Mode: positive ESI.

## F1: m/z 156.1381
moz=58.0660 int=100; moz=111.0921 int=49; moz=97.0654 int=46 assignment=C6H9O+ (loss of C3H9N); moz=111.0809 int=44 assignment=C7H11O+ (loss of C2H7N); moz=139.0756 int=44; moz=156.1406 int=44 assignment=C9H18NO+ (precursor); moz=93.0705 int=41 assignment=C7H9+ (loss of C2H9NO); moz=109.1018 int=34 assignment=C8H13+ (loss of CH5NO); moz=95.0861 int=28 assignment=C7H11+ (loss of C2H7NO); moz=114.0932 int=24; moz=113.9655 int=23; moz=67.0557 int=23; moz=56.9662 int=21; moz=102.0918 int=18; moz=83.0507 int=16; moz=79.0557 int=15; moz=69.0714 int=13; moz=57.0712 int=13; moz=72.9385 int=13; moz=95.0508 int=11; moz=131.9759 int=11; moz=125.0043 int=10; moz=75.0565 int=8; moz=137.0973 int=8; moz=55.0555 int=6; moz=99.0455 int=6; moz=98.9858 int=6; moz=81.0712 int=5; moz=84.0820 int=5; moz=90.9491 int=5; moz=85.0661 int=5; moz=112.0772 int=5; moz=71.0503 int=5 assignment=C4H7O+ (loss of C5H11N); moz=109.0663 int=5; moz=121.0665 int=4; moz=97.9928 int=4
Interpretation: Ion formula C9H18NO+; adduct and structure open. Retention 75 s.

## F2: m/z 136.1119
moz=136.1122 int=100 assignment=C9H14N+ (precursor); moz=91.0548 int=38 assignment=C7H7+ (loss of C2H7N); moz=71.0305 int=12; moz=73.0658 int=5; moz=120.0821 int=5 assignment=C8H10N+ (loss of CH4); moz=134.0980 int=4; moz=110.0611 int=4; moz=59.0503 int=4; moz=80.0356 int=4; moz=95.0868 int=3; moz=93.0587 int=3; moz=120.0463 int=2; moz=96.0455 int=2; moz=126.0521 int=2; moz=69.8826 int=2; moz=54.0798 int=2; moz=56.0843 int=2; moz=67.0487 int=2; moz=79.0557 int=2; moz=63.0962 int=2
Interpretation: Ion formula C9H14N+; adduct and structure open. Retention 351 s.

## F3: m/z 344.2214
moz=121.0649 int=100 assignment=C8H9O+; moz=344.2218 int=23 assignment=C21H30NO3+ (precursor); moz=91.0547 int=19 assignment=C7H7+; moz=93.0704 int=11 assignment=C7H9+; moz=207.1378 int=10 assignment=C13H19O2+; moz=122.0683 int=10; moz=109.0651 int=9 assignment=C7H9O+; moz=119.0606 int=7; moz=192.1143 int=4; moz=208.1412 int=2; moz=92.0579 int=2; moz=107.0496 int=1; moz=65.0393 int=1
Interpretation: Ion formula C21H30NO3+; adduct and structure open. Class: Benzene and substituted derivatives. Retention 609 s.

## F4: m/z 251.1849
moz=59.0500 int=100 assignment=C3H7O+; moz=101.0602 int=40 assignment=C5H9O2+; moz=98.9846 int=32; moz=84.9612 int=11; moz=87.0452 int=8 assignment=C4H7O2+; moz=117.0925 int=5; moz=196.0621 int=5; moz=57.0711 int=5; moz=187.0301 int=4; moz=205.0402 int=4; moz=57.0347 int=4; moz=95.0867 int=3; moz=224.0935 int=3; moz=190.9569 int=3; moz=69.0712 int=3; moz=119.0861 int=3; moz=111.1466 int=3; moz=52.9395 int=2
Interpretation: Likely formula C12H26O5 ([M+H]+, ion C12H27O5+). Class: Organooxygen compounds. Retention 266 s.
Ranked candidates for C12H26O5 [M+H]+: Tetrapropylene glycol, CC(O)COC(C)COC(C)COC(C)CO, p=0.22; CC(O)COC(C)COCC(C)OCC(C)O, p=0.04; not listed, p=0.74

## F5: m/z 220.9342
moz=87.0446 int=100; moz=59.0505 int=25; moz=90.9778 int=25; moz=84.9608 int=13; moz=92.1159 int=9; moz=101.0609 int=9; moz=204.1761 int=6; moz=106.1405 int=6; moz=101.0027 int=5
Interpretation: Unknown. Retention 597 s.

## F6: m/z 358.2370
moz=121.0650 int=100 assignment=C8H9O+; moz=358.2377 int=43 assignment=C22H32NO3+ (precursor); moz=207.1382 int=16 assignment=C13H19O2+; moz=91.0549 int=15 assignment=C7H7+; moz=93.0704 int=11 assignment=C7H9+; moz=122.0686 int=9; moz=109.0651 int=7 assignment=C7H9O+; moz=119.0622 int=6; moz=192.1155 int=5; moz=90.9783 int=4; moz=208.1447 int=3; moz=236.1675 int=2; moz=288.9246 int=1
Interpretation: Ion formula C22H32NO3+; adduct and structure open. Retention 628 s.

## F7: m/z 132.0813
moz=91.0548 int=100 assignment=C7H7+ (loss of C2H3N); moz=132.0809 int=46 assignment=C9H10N+ (precursor); moz=90.9772 int=13; moz=117.0578 int=9; moz=72.0451 int=9; moz=89.0715 int=8; moz=130.1608 int=7; moz=92.0591 int=7; moz=109.0663 int=5; moz=89.0608 int=3; moz=88.0231 int=2; moz=73.0661 int=2; moz=119.0617 int=2; moz=88.0773 int=1
Interpretation: Ion formula C9H10N+; adduct and structure open. Retention 613 s.

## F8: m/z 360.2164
moz=121.0650 int=100 assignment=C8H9O+; moz=360.2172 int=36 assignment=C21H30NO4+ (precursor); moz=193.1251 int=17; moz=91.0558 int=16; moz=93.0714 int=9; moz=109.0662 int=7; moz=149.0249 int=7; moz=122.0694 int=7; moz=119.0619 int=4; moz=91.0502 int=4; moz=222.1515 int=3; moz=83.0366 int=2; moz=335.0035 int=2; moz=149.9909 int=2; moz=258.9937 int=2; moz=104.0851 int=2
Interpretation: Ion formula C21H30NO4+; adduct and structure open. Retention 404 s.

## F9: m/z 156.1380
moz=58.0660 int=100; moz=111.0920 int=65; moz=156.1383 int=49 assignment=C9H18NO+ (precursor); moz=114.0917 int=39; moz=97.0653 int=39 assignment=C6H9O+ (loss of C3H9N); moz=139.0753 int=31; moz=111.0807 int=28 assignment=C7H11O+ (loss of C2H7N); moz=109.1029 int=28; moz=93.0705 int=25 assignment=C7H9+ (loss of C2H9NO); moz=56.9661 int=22; moz=95.0863 int=20 assignment=C7H11+ (loss of C2H7NO); moz=84.0823 int=17; moz=113.9654 int=14; moz=83.0505 int=12; moz=102.0929 int=12; moz=112.0772 int=11; moz=72.9383 int=7; moz=95.0504 int=7; moz=131.9758 int=6; moz=75.0565 int=6; moz=55.0554 int=6; moz=98.9856 int=6; moz=125.0045 int=6; moz=79.0554 int=6 assignment=C6H7+ (loss of C3H11NO); moz=69.0710 int=6 assignment=C5H9+ (loss of C4H9NO); moz=67.0554 int=6 assignment=C5H7+ (loss of C4H11NO); moz=81.0710 int=5 assignment=C6H9+ (loss of C3H9NO); moz=99.0452 int=5; moz=83.0870 int=4; moz=56.9637 int=4; moz=139.1129 int=4 assignment=C9H15O+ (loss of NH3); moz=109.0655 int=4; moz=137.0972 int=4; moz=59.0505 int=4; moz=113.0612 int=4; moz=57.0711 int=4
Interpretation: Ion formula C9H18NO+; adduct and structure open. Retention 238 s.

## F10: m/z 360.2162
moz=121.0650 int=100 assignment=C8H9O+; moz=342.2066 int=24 assignment=C21H28NO3+ (loss of H2O); moz=91.0548 int=17 assignment=C7H7+; moz=93.0704 int=11 assignment=C7H9+; moz=122.0683 int=10; moz=109.0654 int=9 assignment=C7H9O+; moz=343.2101 int=6; moz=119.0607 int=6; moz=360.2178 int=3 assignment=C21H30NO4+ (precursor); moz=92.0590 int=2; moz=193.1246 int=2; moz=342.1682 int=1
Interpretation: Ion formula C21H30NO4+; adduct and structure open. Retention 560 s.

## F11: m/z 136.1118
moz=136.1121 int=100 assignment=C9H14N+ (precursor); moz=91.0547 int=17 assignment=C7H7+ (loss of C2H7N); moz=71.0298 int=12; moz=80.0355 int=3; moz=72.0291 int=3; moz=134.0976 int=3; moz=121.0898 int=2 assignment=C8H11N+•; moz=120.0818 int=2 assignment=C8H10N+ (loss of CH4); moz=120.0462 int=2; moz=81.0707 int=2 assignment=C6H9+ (loss of C3H5N); moz=67.0554 int=2; moz=128.9516 int=1
Interpretation: Ion formula C9H14N+; adduct and structure open. Retention 616 s.

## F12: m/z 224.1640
moz=207.1381 int=100 assignment=C13H19O2+ (loss of NH3); moz=192.1145 int=38 assignment=C12H16O2+•; moz=113.9640 int=31; moz=159.9692 int=16; moz=208.1413 int=14; moz=141.9588 int=13; moz=131.9745 int=11; moz=84.9604 int=8; moz=177.0913 int=8; moz=135.0808 int=7 assignment=C9H11O+ (loss of C4H11NO); moz=165.0933 int=6; moz=150.0696 int=5; moz=193.1207 int=4; moz=143.9985 int=4; moz=87.0455 int=4; moz=56.9435 int=4; moz=89.0610 int=4; moz=207.1119 int=3; moz=72.9386 int=3; moz=120.0584 int=3; moz=177.1288 int=3; moz=90.9486 int=2; moz=105.0713 int=2; moz=207.1623 int=2; moz=224.1664 int=2 assignment=C13H22NO2+ (precursor); moz=119.0872 int=2; moz=149.0247 int=2; moz=162.1058 int=2; moz=59.0503 int=1; moz=98.9856 int=1; moz=91.0553 int=1; moz=145.1027 int=1; moz=97.9704 int=1; moz=121.0660 int=1; moz=161.9710 int=1; moz=149.0972 int=1
Interpretation: Ion formula C13H22NO2+; adduct and structure open. Class: Benzene and substituted derivatives. Retention 397 s.

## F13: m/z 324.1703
moz=88.0763 int=100 assignment=C4H10NO+; moz=237.1022 int=80 assignment=C15H13N2O+ (loss of C4H9NO); moz=194.0964 int=59 assignment=C14H12N+; moz=238.1057 int=13; moz=192.0808 int=10 assignment=C14H10N+; moz=195.0999 int=10; moz=89.0806 int=5; moz=237.0800 int=4; moz=237.0682 int=3; moz=70.0665 int=3; moz=193.0880 int=3; moz=72.0819 int=2; moz=90.0926 int=1; moz=194.0702 int=1; moz=239.1116 int=1; moz=89.1088 int=1
Interpretation: Likely formula C19H21N3O2 ([M+H]+, ion C19H22N3O2+). Retention 454 s.

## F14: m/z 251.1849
moz=59.0500 int=100 assignment=C3H7O+; moz=98.9848 int=62; moz=101.0603 int=34 assignment=C5H9O2+; moz=57.0710 int=9 assignment=C4H9+; moz=87.0453 int=6; moz=84.9610 int=5; moz=196.0620 int=5; moz=117.0918 int=5 assignment=C6H13O2+; moz=187.0304 int=4; moz=210.1152 int=3; moz=125.0046 int=3; moz=233.7686 int=3; moz=104.8752 int=3; moz=67.9587 int=3; moz=81.0709 int=3; moz=57.0348 int=2
Interpretation: Likely formula C12H26O5 ([M+H]+, ion C12H27O5+). Class: Organooxygen compounds. Retention 135 s.
Ranked candidates for C12H26O5 [M+H]+: Tetrapropylene glycol, CC(O)COC(C)COC(C)COC(C)CO, p=0.22; CC(O)COC(C)COCC(C)OCC(C)O, p=0.04; not listed, p=0.74

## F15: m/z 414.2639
moz=121.0652 int=100 assignment=C8H9O+; moz=91.0555 int=10; moz=207.1399 int=9; moz=109.0665 int=9; moz=93.0710 int=6 assignment=C7H9+; moz=180.8529 int=6
Interpretation: Ion formula C25H36NO4+; adduct and structure open. Retention 638 s.

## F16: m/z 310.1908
moz=74.0971 int=100 assignment=C4H12N+; moz=237.1022 int=17 assignment=C15H13N2O+ (loss of C4H11N); moz=194.0963 int=13 assignment=C14H12N+; moz=75.1005 int=5; moz=238.1050 int=3; moz=195.0999 int=2; moz=192.0804 int=2
Interpretation: Ion formula probably C19H24N3O+. Retention 454 s.

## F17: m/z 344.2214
moz=121.0650 int=100 assignment=C8H9O+; moz=344.2221 int=32 assignment=C21H30NO3+ (precursor); moz=91.0548 int=17 assignment=C7H7+; moz=93.0705 int=11 assignment=C7H9+; moz=207.1381 int=11 assignment=C13H19O2+; moz=122.0684 int=9; moz=109.0652 int=8 assignment=C7H9O+; moz=119.0606 int=7; moz=192.1148 int=4; moz=208.1420 int=2; moz=107.0494 int=1; moz=92.0582 int=1
Interpretation: Ion formula C21H30NO3+; adduct and structure open. Class: Benzene and substituted derivatives. Retention 631 s.

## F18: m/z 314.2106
moz=207.1381 int=100 assignment=C13H19O2+; moz=192.1145 int=42 assignment=C12H16O2+•; moz=314.2114 int=40 assignment=C20H28NO2+ (precursor); moz=208.1417 int=17; moz=91.0548 int=14 assignment=C7H7+; moz=177.0912 int=9 assignment=C11H13O2+; moz=135.0807 int=8 assignment=C9H11O+; moz=150.0678 int=7; moz=193.1210 int=6; moz=165.0911 int=6 assignment=C10H13O2+; moz=207.1104 int=4; moz=120.0587 int=3; moz=119.0870 int=3; moz=255.1398 int=2; moz=90.9779 int=2; moz=194.1323 int=2; moz=151.0770 int=1; moz=105.0712 int=1; moz=178.0960 int=1; moz=121.0664 int=1
Interpretation: Ion formula C20H28NO2+; adduct and structure open. Retention 576 s.

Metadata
Organism listed for the study: Law enforcement seizures, Powder
Material: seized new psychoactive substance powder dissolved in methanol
Extract: methanol
Project: 42 New psychoactive substances investigated on Q-Exactive and Xevo G2-S QTOF
